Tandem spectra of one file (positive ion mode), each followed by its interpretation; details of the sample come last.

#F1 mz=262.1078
+++ (above 30% of base peak): 121.066 [C8H9O+]
++ (10-30%): 244.097 [C14H14NO3+ (loss of H2O)] / 124.039 [C6H6NO2+] / 122.068 / 103.055 [C8H7+]
+ (below 10%): 205.041 / 201.022 / 198.150 / 191.059 / 105.047 / 93.071 [C7H9+] / 91.055 [C7H7+]
What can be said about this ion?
Likely formula C14H15NO4 ([M+H]+, ion C14H16NO4+). (p = 0.82). Observed at 1.0 min.

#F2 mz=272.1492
+++ (above 30% of base peak): 172.060 [C7H10NO4+] / 144.066 [C6H10NO3+]
++ (10-30%): 226.145 [C12H20NO3+ (loss of CH2O2)] / 142.087 [C7H12NO2+] / 128.071 [C6H10NO2+] / 126.055 [C6H8NO2+]
+ (below 10%): 228.156 / 227.139 / 203.053 / 154.048 / 149.060 [C9H9O2+] / 105.036 / 97.085
Annotation?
Likely formula C13H21NO5 ([M+H]+, ion C13H22NO5+). (p = 0.82). Observed at 1.2 min.

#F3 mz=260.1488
+++ (above 30% of base peak): 114.055 [C5H8NO2+]
++ (10-30%): 142.050 [C6H8NO3+] / 87.045 [C4H7O2+] / 86.062 [C4H8NO+]
+ (below 10%): 160.060 [C6H10NO4+] / 154.087 / 149.013 / 143.052 / 123.046 / 115.058 / 112.076 [C6H10NO+] / 110.070
Which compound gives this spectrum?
Ion formula C12H22NO5+; adduct and structure open. (p = 0.95). Observed at 1.3 min.

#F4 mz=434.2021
+++ (above 30% of base peak): 205.097 [C11H13N2O2+] / 188.071 [C11H10NO2+] / 159.092 [C10H11N2+]
++ (10-30%): 345.153 / 306.145 [C15H20N3O4+] / 288.135 [C15H18N3O3+] / 245.093 [C13H13N2O3+] / 189.075 / 146.060 [C9H8NO+]
+ (below 10%): 346.158 / 245.185 / 230.114 [C9H16N3O4+] / 225.103 [C14H13N2O+] / 217.097 [C12H13N2O2+] / 206.102 / 184.107 [C8H14N3O2+] / 144.078 [C5H10N3O2+] / 129.066 [C5H9N2O2+] / 113.071 [C5H9N2O+] / 110.071 [C5H8N3+] / 86.098 [C5H12N+] / 74.062
Annotation?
Likely formula C20H27N5O6 ([M+H]+, ion C20H28N5O6+). (p = 0.96). Observed at 2.3 min.
Ranked candidates for C20H27N5O6 [M+H]+: CC(N)C(=O)NCC(=O)NC(C(=O)NC(Cc1c[nH]c2ccccc12)C(=O)O)C(C)O (in silico): 11%; CC(NC(=O)CN)C(=O)NC(C(=O)NC(Cc1c[nH]c2ccccc12)C(=O)O)C(C)O (in silico): 5%; other: 84%

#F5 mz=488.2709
+++ (above 30% of base peak): 229.118 / 201.123 / 187.109 [C8H15N2O3+] / 147.076 [C5H11N2O3+] / 130.049 [C5H8NO3+] / 86.097 [C5H12N+]
++ (10-30%): 274.139 / 260.160 [C11H22N3O4+] / 245.187 [C12H25N2O3+] / 213.161 [C11H21N2O2+] / 185.166 [C10H21N2O+]
+ (below 10%): 488.264 / 375.189 [C15H27N4O7+] / 261.162 / 230.125 [C8H16N5O3+] / 188.110 / 185.090 / 183.112 / 157.098 [C7H13N2O2+] / 156.100 / 148.078 / 87.103
Which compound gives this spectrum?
Likely formula C21H37N5O8 ([M+H]+, ion C21H38N5O8+). (p = 0.95). Observed at 2.3 min.

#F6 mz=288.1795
+++ (above 30% of base peak): 288.180 [C14H26NO5+ precursor] / 252.159 [C14H22NO3+ (loss of 2 H2O)] / 224.163 / 184.133 [C10H18NO2+] / 166.124 [C10H16NO+] / 154.086 [C8H12NO2+] / 149.096 [C10H13O+] / 142.086 [C7H12NO2+] / 98.060 [C5H8NO+] / 86.061 [C4H8NO+]
++ (10-30%): 234.150 [C14H20NO2+ (loss of 3 H2O)] / 206.154 [C13H20NO+ (loss of CH6O4)] / 188.091 / 140.071 [C7H10NO2+] / 139.112 [C9H15O+] / 131.085 [C10H11+] / 128.071 [C6H10NO2+] / 124.076 [C7H10NO+] / 121.101 [C9H13+] / 121.066 [C8H9O+] / 93.070 [C7H9+] / 87.045 [C4H7O2+]
Which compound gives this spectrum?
Likely formula C14H25NO5 ([M+H]+, ion C14H26NO5+). (p = 0.84). Observed at 2.7 min.

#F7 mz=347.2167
+++ (above 30% of base peak): 188.128 [C9H18NO3+] / 142.123 [C8H16NO+]
++ (10-30%): 170.118 [C9H16NO2+]
+ (below 10%): 283.201 [C15H27N2O3+ (loss of CH2O2 + H2O)] / 271.200 / 201.123 / 189.130 / 186.150 [C10H20NO2+] / 144.103 / 128.108 [C7H14NO+] / 124.113 / 121.065 [C8H9O+] / 112.112 / 105.034 / 98.097
What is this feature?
Likely formula C16H30N2O6 ([M+H]+, ion C16H31N2O6+). (p = 0.97). Observed at 2.7 min.

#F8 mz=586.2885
+++ (above 30% of base peak): 346.179 / 243.079 / 213.123 [C10H17N2O3+]
++ (10-30%): 374.174 / 261.090 / 214.126 / 151.087 [C8H11N2O+]
+ (below 10%): 347.183 / 337.104 [C15H17N2O7+] / 325.161 / 310.176 / 283.115 / 245.075 / 244.083 / 233.094 [C12H13N2O3+] / 215.085 / 197.092 [C9H13N2O3+] / 116.071 [C5H10NO2+]
What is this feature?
Likely formula C26H43N5O8S ([M+H]+, ion C26H44N5O8S+). (p = 0.96). Observed at 2.7 min.

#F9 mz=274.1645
+++ (above 30% of base peak): 114.055 [C5H8NO2+]
++ (10-30%): 160.060 [C6H10NO4+] / 142.050 [C6H8NO3+] / 86.061 [C4H8NO+]
+ (below 10%): 115.059 / 112.076 [C6H10NO+] / 87.045 [C4H7O2+]
Identity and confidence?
Likely formula C13H23NO5 ([M+H]+, ion C13H24NO5+). (p = 0.97). Observed at 2.8 min.
Ranked candidates for C13H23NO5 [M+H]+: CCCCCC(=O)CC(NCCCC(=O)O)C(=O)O (in silico): 21%; other: 79%

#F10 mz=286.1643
+++ (above 30% of base peak): 172.060 [C7H10NO4+] / 144.066 [C6H10NO3+]
++ (10-30%): 128.071 [C6H10NO2+] / 126.055 [C6H8NO2+]
+ (below 10%): 240.159 [C13H22NO3+ (loss of CH2O2)] / 173.063 / 154.050 [C7H8NO3+] / 142.086 [C7H12NO2+] / 70.067
What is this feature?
Likely formula C14H23NO5 ([M+H]+, ion C14H24NO5+). (p = 0.97). Observed at 2.8 min.

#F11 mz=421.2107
+++ (above 30% of base peak): 173.129 [C8H17N2O2+] / 150.058 [C5H12NO2S+]
++ (10-30%): 236.103 / 221.096 / 201.124 [C9H17N2O3+] / 121.064 [C6H7N3+•] / 86.098 [C5H12N+]
+ (below 10%): 419.227 / 419.192 / 213.120 [C5H17N4O5+] / 202.126 / 194.089 / 190.108 [C8H16NO4+] / 181.049 / 180.992 [C3H5N2O5S+] / 174.127 [C12H16N+] / 173.091 / 163.049 / 162.066 [C8H8N3O+] / 128.108 [C7H14NO+] / 126.051 / 110.071 [C5H8N3+]
Which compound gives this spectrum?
Likely formula C17H32N4O6S ([M+H]+, ion C17H33N4O6S+). Likely class: Polypeptides. (p = 0.94). Observed at 2.8 min.

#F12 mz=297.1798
+++ (above 30% of base peak): 297.180 [C15H25N2O4+ precursor] / 279.170 [C15H23N2O3+ (loss of H2O)] / 193.134 [C11H17N2O+] / 165.138 [C10H17N2+]
++ (10-30%): 254.175 [C14H24NO3+ (loss of HNCO)] / 211.144 [C11H19N2O2+ (loss of C4H6O2)] / 194.135 / 136.076 [C8H10NO+] / 121.064 [C8H9O+]
+ (below 10%): 295.160 / 280.168 / 221.117 [C13H17O3+ (loss of C2H8N2O)] / 215.023 / 209.129 [C11H17N2O2+ (loss of C4H8O2)] / 193.092 / 166.086 [C9H12NO2+] / 151.119 / 137.108 [C8H13N2+] / 120.082 [C8H10N+] / 105.035 [C7H5O+] / 87.046 / 84.080
What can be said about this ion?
Ion formula probably C15H25N2O4+. (p = 0.60). Observed at 2.8 min.

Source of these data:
Source: Homo sapiens
MS platform: maXis
Study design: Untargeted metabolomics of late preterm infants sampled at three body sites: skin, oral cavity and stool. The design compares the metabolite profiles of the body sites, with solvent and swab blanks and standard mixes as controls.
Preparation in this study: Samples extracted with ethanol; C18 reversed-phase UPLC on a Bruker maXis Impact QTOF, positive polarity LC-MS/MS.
Sample metadata: clinical group: healthy late preterm infant; material: feces; method: C18 RP-UPLC maXis Impact positive mode
Tags: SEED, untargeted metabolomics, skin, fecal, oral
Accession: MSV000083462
